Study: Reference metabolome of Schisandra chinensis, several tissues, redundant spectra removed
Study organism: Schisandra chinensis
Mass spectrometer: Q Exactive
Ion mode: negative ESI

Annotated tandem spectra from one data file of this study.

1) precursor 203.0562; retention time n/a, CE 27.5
59.0138: 61 = C2H3O2- (C6H8O4 lost); 69.0345: 5 = C4H5O- (C4H6O5 lost);
71.0138: 20 = C3H3O2- (C5H8O4 lost); 75.0088: 6 = C2H3O3- (C6H8O3 lost);
95.0503: 16 = C6H7O- (C2H4O5 lost); 97.0660: 23 = C6H9O- (C2H2O5 lost);
103.9203: 28; 112.9883: 7 = C4HO4- (C4H10O2 lost);
113.0246: 56 = C5H5O3- (C3H6O3 lost); 115.0765: 34 = C6H11O2- (C2O4 lost);
125.0245: 43 = C6H5O3- (C2H6O3 lost); 130.9437: 6;
132.9819: 4; 140.9831: 4;
141.0559: 100 = C7H9O3- (CH2O3 lost); 148.9543: 9;
159.0665: 6 = C7H11O4- (CO2 lost); 160.0406: 9;
160.9772: 9; 174.9923: 18;
185.0456: 87 = C8H9O5- (H2O lost); 203.0560: 29 = C8H11O6- precursor
What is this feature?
Ion C8H11O6-, likely [M-H]- of C8H12O6; structure open.
Ranked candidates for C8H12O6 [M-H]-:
- pentane-1,3,5-tricarboxylic acid, O=C(O)CCC(CCC(=O)O)C(=O)O 0.18
- something else 0.82

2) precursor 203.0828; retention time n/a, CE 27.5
59.0139: 7; 69.0065: 7;
69.0106: 1; 72.0091: 23 = C2H2NO2- (C9H9N lost);
74.0248: 35 = C2H4NO2- glycinate; 103.9204: 2;
116.0507: 100 = C8H6N- (piece *c1c[nH]c2ccccc12); 117.0542: 2;
130.0662: 3 = C9H8N- (piece *Cc1c[nH]c2ccccc12); 142.0663: 31 = C10H8N- (CH3NO2 lost);
143.0700: 1; 159.0929: 15 = C10H11N2- (CO2 lost);
160.9775: 1; 161.0482: 1;
174.9923: 3; 186.0559: 3 = C11H8NO2- (NH3 lost);
203.0828: 56 = C11H11N2O2- precursor
Annotation?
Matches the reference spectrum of Tryptophan. Formula C11H12N2O2, ion [M-H]-, structure NC(Cc1c[nH]c2ccccc12)C(=O)O.

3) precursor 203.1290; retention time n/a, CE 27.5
59.0138: 2; 125.0975: 1;
127.1131: 14 = C8H15O- (C2H4O3 lost); 139.1130: 1;
155.1081: 8 = C9H15O2- (CH4O2 lost); 157.1236: 55 = C9H17O2- (CH2O2 lost);
158.1267: 2; 185.1187: 1;
201.1135: 1; 203.1290: 100 = C10H19O4- precursor
Which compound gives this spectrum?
Ion formula C10H19O4-; adduct and structure open.

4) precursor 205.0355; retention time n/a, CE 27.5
59.0139: 17 = C2H3O2- (C5H6O5 lost); 71.0138: 20 = C3H3O2- (C4H6O5 lost);
71.0503: 15 = C4H7O- (C3H2O6 lost); 72.9932: 11 = C2HO3- (C5H8O4 lost);
73.0295: 5 = C3H5O2- (C4H4O5 lost); 75.0087: 8 = C2H3O3- (C5H6O4 lost);
81.0348: 4 = C5H5O- (C2H4O6 lost); 87.0089: 11 = C3H3O3- (C4H6O4 lost);
99.0089: 8 = C4H3O3- (C3H6O4 lost); 99.0453: 41 = C5H7O2- (C2H2O5 lost);
101.0246: 48 = C4H5O3- (C3H4O4 lost); 111.0088: 8 = C5H3O3- (C2H6O4 lost);
112.9883: 4; 115.0039: 19 = C4H3O4- (C3H6O3 lost);
115.0401: 18 = C5H7O3- (C2H2O4 lost); 125.0246: 100 = C6H5O3- (CH4O4 lost);
126.0279: 4; 142.9985: 4 = C5H3O5- (C2H6O2 lost);
143.0350: 18 = C6H7O4- (CH2O3 lost); 145.0144: 52 = C5H5O5- (C2H4O2 lost);
187.0246: 24 = C7H7O6- (H2O lost); 205.0355: 31 = C7H9O7- precursor
Identity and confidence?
Ion formula C7H9O7-; adduct and structure open.

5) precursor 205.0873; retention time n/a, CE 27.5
59.0137: 1; 71.0137: 1;
115.0037: 2; 122.0376: 7;
137.0244: 1; 147.0454: 10 = C9H7O2- (C3H6O lost);
148.0531: 1; 154.0274: 2;
161.0610: 1; 172.0892: 1;
175.0402: 22 = C10H7O3- (C2H6 lost); 176.0480: 100 = C10H8O3-•;
177.0515: 4; 177.0922: 2;
187.0777: 1; 187.1133: 3;
189.0928: 4; 205.0871: 28 = C12H13O3- precursor
Best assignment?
Ion formula C12H13O3-; adduct and structure open.

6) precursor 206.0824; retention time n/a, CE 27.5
58.0298: 38 = C2H4NO- (C9H8O2 lost); 69.0418: 2;
69.0459: 5; 70.0297: 13 = C3H4NO- (C8H8O2 lost);
72.0092: 7 = C2H2NO2- (C9H10O lost); 91.0553: 15 = C7H7- (piece *Cc1ccccc1);
103.0558: 1; 126.9200: 1;
147.0453: 41 = C9H7O2- (piece *C(Cc1ccccc1)C(=O)O); 155.8598: 1;
164.0717: 100 = C9H10NO2- (C2H2O lost); 165.0755: 4;
206.0824: 27 = C11H12NO3- precursor
Identity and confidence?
N-acetylphenylalanine, C11H13NO3, [M-H]-, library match (level 2). SMILES CC(=O)NC(Cc1ccccc1)C(=O)O

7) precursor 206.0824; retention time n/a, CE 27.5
58.0298: 100 = C2H4NO- (C9H8O2 lost); 59.0137: 4;
70.0298: 10 = C3H4NO- (C8H8O2 lost); 72.0091: 4 = C2H2NO2- (C9H10O lost);
91.0556: 9 = C7H7- (piece *Cc1ccccc1); 147.0454: 30 = C9H7O2- (piece *C(Cc1ccccc1)C(=O)O);
148.0494: 1; 164.0717: 93 = C9H10NO2- (C2H2O lost);
165.0747: 2; 206.0824: 34 = C11H12NO3- precursor
Best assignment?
C11H13NO3, seen as [M-H]-. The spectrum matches N-acetylphenylalanine, CC(=O)NC(Cc1ccccc1)C(=O)O (MSI level 2).

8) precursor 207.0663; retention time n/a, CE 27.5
59.0138: 97 = C2H3O2- (C9H8O2 lost); 72.9931: 9 = C2HO3- (C9H10O lost);
119.0504: 11 = C8H7O- (C3H4O3 lost); 147.0454: 100 = C9H7O2- (C2H4O2 lost);
148.0489: 4; 151.0036: 2;
165.0559: 84 = C9H9O3- (C2H2O lost); 176.0095: 3;
177.0200: 3; 192.0428: 4
What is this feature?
Ion formula C11H11O4-; adduct and structure open.

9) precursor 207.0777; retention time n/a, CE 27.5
78.9591: 5; 107.0378: 6 = C6H5NO-•;
108.0458: 7 = C6H6NO- (C4H5NO2 lost); 118.0301: 6 = C7H4NO- (C3H7NO2 lost);
120.0455: 3 = C7H6NO- (C3H5NO2 lost); 134.0249: 20 = C7H4NO2- (C3H7NO lost);
134.0616: 5 = C8H8NO- (C2H3NO2 lost); 135.0329: 19 = C7H5NO2-•;
135.0452: 7 = C8H7O2- (C2H4N2O lost); 136.0408: 4 = C7H6NO2- (C3H5NO lost);
147.0330: 3 = C8H5NO2-•; 147.0454: 7 = C9H7O2- (CH4N2O lost);
149.0486: 3 = C8H7NO2-•; 150.0561: 10 = C8H8NO2- (C2H3NO lost);
160.0405: 11 = C9H6NO2- (CH5NO lost); 162.0562: 25 = C9H8NO2- (CH3NO lost);
177.0195: 5; 178.0511: 24 = C9H8NO3- (CH3N lost);
189.0677: 6 = C10H9N2O2- (H2O lost); 190.0511: 29 = C10H8NO3- (NH3 lost);
192.0430: 5; 207.0778: 100 = C10H11N2O3- precursor
What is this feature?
Ion C10H11N2O3-, likely [M-H]- of C10H12N2O3; structure open.
Ranked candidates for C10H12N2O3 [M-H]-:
- Formyl-5-hydroxykynurenamine, NCCC(=O)c1cc(O)ccc1NC=O 0.31
- NCCC(=O)c1cc2c(cc1N)OCO2 (in silico) 0.05
- something else 0.64

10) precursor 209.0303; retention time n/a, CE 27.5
55.0188: 3 = C3H3O- (C3H6O7 lost); 57.0345: 17 = C3H5O- (C3H4O7 lost);
59.0138: 20 = C2H3O2- acetate or sugar cross-ring ion; 71.0139: 27 = C3H3O2- (C3H6O6 lost);
72.9931: 6 = C2HO3- (C4H8O5 lost); 75.0088: 5 = C2H3O3- (C4H6O5 lost);
78.9591: 7; 83.0139: 4 = C4H3O2- (C2H6O6 lost);
84.0217: 4; 85.0296: 100 = C4H5O2- (C2H4O6 lost);
87.0088: 9 = C3H3O3- (C3H6O5 lost); 89.0246: 12 = C3H5O3- (C3H4O5 lost);
103.0038: 2 = C3H3O4- (C3H6O4 lost); 111.0089: 8;
121.0297: 3; 129.0197: 17 = C5H5O4- (CH4O4 lost);
133.0145: 9 = C4H5O5- (piece *C(O)C(O)C(O)C(=O)O); 136.9499: 3;
147.0297: 3 = C5H7O5- (CH2O3 lost); 159.0299: 3;
191.0200: 17 = C6H7O7- (H2O lost); 209.0304: 15 = C6H9O8- precursor
What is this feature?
C6H10O8, seen as [M-H]-. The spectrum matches Mucic acid, O=C(O)C(O)C(O)C(O)C(O)C(=O)O (MSI level 2).

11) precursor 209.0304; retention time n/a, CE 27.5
57.0345: 12 = C3H5O- (C3H4O7 lost); 59.0138: 13 = C2H3O2- acetate or sugar cross-ring ion;
68.9981: 2 = C3HO2- (C3H8O6 lost); 71.0139: 27 = C3H3O2- (C3H6O6 lost);
72.9931: 7 = C2HO3- (C4H8O5 lost); 75.0088: 7 = C2H3O3- (C4H6O5 lost);
83.0138: 2 = C4H3O2- (C2H6O6 lost); 84.0217: 3;
85.0296: 100 = C4H5O2- (C2H4O6 lost); 87.0089: 3 = C3H3O3- (C3H6O5 lost);
89.0245: 9 = C3H5O3- (C3H4O5 lost); 103.0038: 3 = C3H3O4- (C3H6O4 lost);
111.0088: 5; 115.0039: 3 = C4H3O4- (C2H6O4 lost);
121.0297: 4; 129.0195: 7 = C5H5O4- (CH4O4 lost);
133.0144: 10 = C4H5O5- (piece *C(O)C(O)C(O)C(=O)O); 147.0300: 4 = C5H7O5- (CH2O3 lost);
179.0344: 2; 191.0198: 23 = C6H7O7- (H2O lost);
194.0586: 4; 209.0298: 22 = C6H9O8- precursor
What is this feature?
[M-H]-, C6H10O8, O=C(O)C(O)C(O)C(O)C(O)C(=O)O, Mucic acid [level 2]

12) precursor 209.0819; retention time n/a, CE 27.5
57.0343: 2; 59.0137: 2;
65.0033: 4 = C4HO- (C7H12O3 lost); 80.0267: 1;
81.0346: 22 = C5H5O- (C6H8O3 lost); 83.0139: 3 = C4H3O2- (C7H10O2 lost);
83.0502: 2; 99.0818: 2;
101.0609: 1; 107.0142: 3;
121.0297: 26 = C7H5O2- (C4H8O2 lost); 122.0378: 5;
123.0816: 6 = C8H11O- (C3H2O3 lost); 125.0246: 8 = C6H5O3- (C5H8O lost);
125.0609: 15 = C7H9O2- (C4H4O2 lost); 141.0925: 1;
151.0038: 5; 165.0921: 68 = C10H13O2- (CO2 lost);
166.0956: 3; 176.0476: 1;
191.0716: 2; 209.0820: 100 = C11H13O4- precursor
Which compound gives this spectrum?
Ion C11H13O4-, likely [M-H]- of C11H14O4; structure open.
Ranked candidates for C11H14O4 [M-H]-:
- 1-(2,4,6-trihydroxyphenyl)pentan-1-one, CCCCC(=O)c1c(O)cc(O)cc1O 0.38
- 2-methylbutanoyl phloroglucinol, CCC(C)C(=O)c1c(O)cc(O)cc1O 0.16
- phlorisovalerophenone, CC(C)CC(=O)c1c(O)cc(O)cc1O 0.11
- something else 0.35

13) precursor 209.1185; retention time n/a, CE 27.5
57.0344: 3 = C3H5O- (C9H12O2 lost); 59.0138: 100 = C2H3O2- acetate or sugar cross-ring ion;
80.0270: 1; 81.0347: 2;
83.0503: 1; 97.0657: 4 = C6H9O- (C6H8O2 lost);
109.0662: 4 = C7H9O- (C5H8O2 lost); 121.0297: 11;
165.1286: 5 = C11H17O- (CO2 lost); 209.1182: 15 = C12H17O3- precursor
What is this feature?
Level 2: Jasmonic acid | C12H18O3 | [M-H]- | CCC=CCC1C(=O)CCC1CC(=O)O Regioisomers cannot be ruled out by MS2.

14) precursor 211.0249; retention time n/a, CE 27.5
63.0240: 4; 65.0033: 21 = C4HO- (C5H6O5 lost);
83.0140: 9 = C4H3O2- (C5H4O4 lost); 107.0140: 27;
151.0038: 100; 152.0070: 3;
178.9986: 5; 211.0249: 16 = C9H7O6- precursor
What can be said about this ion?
Ion formula C9H7O6-; adduct and structure open.

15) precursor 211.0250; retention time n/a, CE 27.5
80.0268: 2; 95.0139: 2;
108.0218: 63 = C6H4O2-•; 123.0453: 14 = C7H7O2- (C2O4 lost);
125.0245: 2; 137.0246: 6 = C7H5O3- (C2H2O3 lost);
138.0325: 4; 150.0321: 2;
151.0406: 3; 152.0116: 100 = C7H4O4-•;
153.0148: 3; 161.0247: 2;
163.0038: 4; 166.0272: 59 = C8H6O4-•;
167.0351: 14 = C8H7O4- (CO2 lost); 178.0272: 3;
179.0351: 5; 181.0508: 37;
193.0510: 2; 196.0014: 7;
196.0377: 13; 211.0249: 38 = C9H7O6- precursor
Identity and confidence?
Ion C9H7O6-, likely [M-H]- of C9H8O6; structure open.
Ranked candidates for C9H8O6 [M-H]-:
- 5-Carboxyvanillic acid, COc1cc(C(=O)O)cc(C(=O)O)c1O 0.10
- something else 0.90

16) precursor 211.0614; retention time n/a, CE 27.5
69.0346: 12 = C4H5O- (C6H6O4 lost); 83.0140: 13 = C4H3O2- (C6H8O3 lost);
93.0346: 8 = C6H5O- (C4H6O4 lost); 95.0139: 7 = C5H3O2- (C5H8O3 lost);
107.0504: 7 = C7H7O- (C3H4O4 lost); 108.0218: 11 = C6H4O2-•;
109.0296: 12 = C6H5O2- (C4H6O3 lost); 111.0452: 11 = C6H7O2- (C4H4O3 lost);
117.0349: 12 = C8H5O- (C2H6O4 lost); 123.0451: 5 = C7H7O2- (C3H4O3 lost);
125.0248: 8 = C6H5O3- (C4H6O2 lost); 135.0453: 8 = C8H7O2- (C2H4O3 lost);
137.0246: 75 = C7H5O3- (C3H6O2 lost); 151.0402: 25 = C8H7O3- (C2H4O2 lost);
152.0116: 19 = C7H4O4-•; 161.0245: 21 = C9H5O3- (CH6O2 lost);
164.0114: 6; 166.0273: 15 = C8H6O4-•;
179.0351: 43 = C9H7O4- (CH4O lost); 181.0508: 9 = C9H9O4- (CH2O lost);
196.0377: 4; 211.0612: 100 = C10H11O5- precursor
Best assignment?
Ion formula C10H11O5-; adduct and structure open.

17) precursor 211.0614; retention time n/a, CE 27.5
108.0219: 1; 124.0167: 1;
137.0247: 1; 138.0325: 6;
152.0118: 1; 166.0272: 100 = C8H6O4-•;
167.0304: 3; 167.0715: 1;
181.0508: 57 = C9H9O4- (CH2O lost); 182.0542: 2;
196.0378: 18 = C9H8O5-•; 211.0612: 17 = C10H11O5- precursor
What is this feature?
Ion C10H11O5-, likely [M-H]- of C10H12O5; structure open.
Ranked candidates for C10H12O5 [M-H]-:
- COc1cc(C(=O)CCO)cc(O)c1O (in silico) 0.12
- something else 0.88

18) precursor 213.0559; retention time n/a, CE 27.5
59.0137: 1; 85.0042: 2;
93.0347: 100 = C6H5O- (C7H4O2 lost); 94.0379: 2;
143.8651: 3; 161.8758: 1;
169.0657: 10 = C12H9O- (CO2 lost); 177.9025: 2;
197.9913: 5; 213.0557: 14 = C13H9O3- precursor
Annotation?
Ion C13H9O3-, likely [M-H]- of C13H10O3; structure open.
Ranked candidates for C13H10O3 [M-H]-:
- Phenyl salicylate, O=C(Oc1ccccc1)c1ccccc1O 0.30
- 3-Phenoxybenzoic acid, O=C(O)c1cccc(Oc2ccccc2)c1 0.10
- Diphenyl carbonate, O=C(Oc1ccccc1)Oc1ccccc1 0.06
- 4-phenoxybenzoic acid, O=C(O)c1ccc(Oc2ccccc2)cc1 0.04
- something else 0.50

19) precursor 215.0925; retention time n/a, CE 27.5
57.0344: 4; 59.0138: 100 = C2H3O2- (C8H12O3 lost);
60.0171: 1; 73.0295: 11 = C3H5O2- (C7H10O3 lost);
93.0712: 2; 95.0505: 6 = C6H7O- (C4H8O4 lost);
97.0660: 5 = C6H9O- (C4H6O4 lost); 111.0816: 13 = C7H11O- (C3H4O4 lost);
125.0973: 1; 135.0102: 2;
137.0611: 2; 141.0558: 4;
144.0093: 3; 153.0923: 8 = C9H13O2- (CH2O3 lost);
155.0715: 32 = C8H11O3- (C2H4O2 lost); 171.1029: 29 = C9H15O3- (CO2 lost);
197.0815: 1; 215.0923: 20 = C10H15O5- precursor
Best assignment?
Ion formula C10H15O5-; adduct and structure open.

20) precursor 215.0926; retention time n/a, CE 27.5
55.0188: 1; 59.0138: 2;
69.0671: 4; 69.0713: 4 = C5H9- (C5H6O5 lost);
73.0295: 100 = C3H5O2- (C7H10O3 lost); 79.0554: 4;
95.0504: 3; 97.0660: 7 = C6H9O- (C4H6O4 lost);
117.0194: 1; 123.0455: 1;
135.0813: 1; 141.0560: 23 = C7H9O3- (C3H6O2 lost);
144.0090: 3; 153.0924: 5 = C9H13O2- (CH2O3 lost);
171.1028: 18 = C9H15O3- (CO2 lost); 197.0824: 1;
215.0926: 8 = C10H15O5- precursor
Best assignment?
Ion formula C10H15O5-; adduct and structure open.

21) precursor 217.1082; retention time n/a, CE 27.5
59.0138: 14 = C2H3O2- (C8H14O3 lost); 73.0296: 27 = C3H5O2- (C7H12O3 lost);
95.0508: 1; 97.0660: 10 = C6H9O- (C4H8O4 lost);
99.0819: 2; 125.0610: 15 = C7H9O2- (C3H8O3 lost);
131.0718: 1; 143.0716: 100 = C7H11O3- (C3H6O2 lost);
144.0749: 2; 155.1079: 23 = C9H15O2- (CH2O3 lost);
174.9929: 3; 199.0979: 5 = C10H15O4- (H2O lost);
217.1081: 27 = C10H17O5- precursor
Best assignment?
Ion formula C10H17O5-; adduct and structure open.

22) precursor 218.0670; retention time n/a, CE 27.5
55.0187: 9 = C3H3O- (C5H9NO5 lost); 71.0502: 12 = C4H7O- (C4H5NO5 lost);
73.0294: 14 = C3H5O2- (C5H7NO4 lost); 82.0300: 17 = C4H4NO- (C4H8O5 lost);
83.0140: 67 = C4H3O2- (C4H9NO4 lost); 85.0296: 9 = C4H5O2- (C4H7NO4 lost);
90.0561: 8 = C3H8NO2- (C5H4O4 lost); 96.0457: 19 = C5H6NO- (C3H6O5 lost);
97.0297: 14 = C5H5O2- (C3H7NO4 lost); 98.0249: 61 = C4H4NO2- (C4H8O4 lost);
98.0613: 25 = C5H8NO- (C3H4O5 lost); 101.0247: 22 = C4H5O3- (C4H7NO3 lost);
114.0562: 26 = C5H8NO2- (C3H4O4 lost); 124.0407: 17 = C6H6NO2- (C2H6O4 lost);
125.0246: 7 = C6H5O3- (C2H7NO3 lost); 126.0564: 31 = C6H8NO2- (C2H4O4 lost);
138.0562: 8 = C7H8NO2- (CH4O4 lost); 142.0510: 24 = C6H8NO3- (C2H4O3 lost);
156.0666: 9 = C7H10NO3- (CH2O3 lost); 172.0619: 29 = C7H10NO4- (CH2O2 lost);
174.0773: 72 = C7H12NO4- (CO2 lost); 218.0671: 100 = C8H12NO6- precursor
Which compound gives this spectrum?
Ion formula C8H12NO6-; adduct and structure open.

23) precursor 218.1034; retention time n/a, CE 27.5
59.0138: 6 = C2H3O2- acetate or sugar cross-ring ion; 60.0170: 2;
71.0138: 11 = C3H3O2- (C6H13NO3 lost); 71.0503: 20 = C4H7O- (piece *C(C)(C)CO);
72.0092: 1; 88.0405: 100 = C3H6NO2- (C6H10O3 lost);
99.0454: 7 = C5H7O2- (C4H9NO3 lost); 116.0717: 3 = C5H10NO2- (C4H6O3 lost);
129.0562: 1 = C6H9O3- (piece *C(=O)C(O)C(C)(C)CO); 146.0824: 53 = C6H12NO3- (piece *NC(=O)C(O)C(C)(C)CO);
147.0845: 1; 175.9961: 1;
218.1034: 22 = C9H16NO5- precursor
What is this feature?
pantothenic acid, C9H17NO5, [M-H]-, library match (level 2). SMILES CC(C)(CO)C(O)C(=O)NCCC(=O)O

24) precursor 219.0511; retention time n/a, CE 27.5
57.0346: 6 = C3H5O- (C5H6O6 lost); 59.0138: 25 = C2H3O2- (C6H8O5 lost);
69.0345: 4 = C4H5O- (C4H6O6 lost); 81.0346: 32 = C5H5O- (C3H6O6 lost);
83.0139: 16 = C4H3O2- (C4H8O5 lost); 85.0296: 20 = C4H5O2- (C4H6O5 lost);
87.0087: 5 = C3H3O3- (C5H8O4 lost); 88.0405: 4;
97.0296: 23 = C5H5O2- (C3H6O5 lost); 99.0452: 19 = C5H7O2- (C3H4O5 lost);
101.0245: 27 = C4H5O3- (C4H6O4 lost); 115.0403: 9 = C5H7O3- (C3H4O4 lost);
125.0246: 100 = C6H5O3- (C2H6O4 lost); 129.0194: 4 = C5H5O4- (C3H6O3 lost);
143.0350: 8 = C6H7O4- (C2H4O3 lost); 145.0144: 29 = C5H5O5- (C3H6O2 lost);
157.0506: 6 = C7H9O4- (CH2O3 lost); 157.0871: 7;
159.0301: 17 = C6H7O5- (C2H4O2 lost); 159.0665: 12;
187.0249: 15 = C7H7O6- (CH4O lost); 219.0500: 13 = C8H11O7- precursor
Which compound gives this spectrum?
Ion formula C8H11O7-; adduct and structure open.

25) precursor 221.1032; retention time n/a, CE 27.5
55.0187: 6 = C3H3O- (C6H14O5 lost); 57.0345: 24 = C3H5O- (C6H12O5 lost);
59.0138: 100 = C2H3O2- (C7H14O4 lost); 71.0138: 66 = C3H3O2- (C6H14O4 lost);
73.0296: 26 = C3H5O2- (C6H12O4 lost); 78.9592: 13;
83.0138: 18 = C4H3O2- (C5H14O4 lost); 83.0504: 6 = C5H7O- (C4H10O5 lost);
85.0296: 49 = C4H5O2- (C5H12O4 lost); 89.0246: 7 = C3H5O3- (C6H12O3 lost);
99.0090: 11 = C4H3O3- (C5H14O3 lost); 101.0245: 68 = C4H5O3- (C5H12O3 lost);
113.0245: 23 = C5H5O3- (C4H12O3 lost); 121.0659: 22 = C8H9O- (CH8O5 lost);
133.0660: 12; 149.0974: 37;
161.0460: 11 = C6H9O5- (C3H8O lost); 173.0972: 7;
175.0762: 13; 179.1078: 19;
191.1079: 28; 221.1018: 8 = C9H17O6- precursor
Which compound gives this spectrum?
Ion C9H17O6-, likely [M-H]- of C9H18O6; structure open. Likely class: Organooxygen compounds.
Ranked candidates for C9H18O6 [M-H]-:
- 2-(hydroxymethyl)-6-propan-2-yloxyoxane-3,4,5-triol, CC(C)OC1OC(CO)C(O)C(O)C1O 0.23
- 2-(hydroxymethyl)-6-propoxyoxane-3,4,5-triol, CCCOC1OC(CO)C(O)C(O)C1O 0.10
- something else 0.67
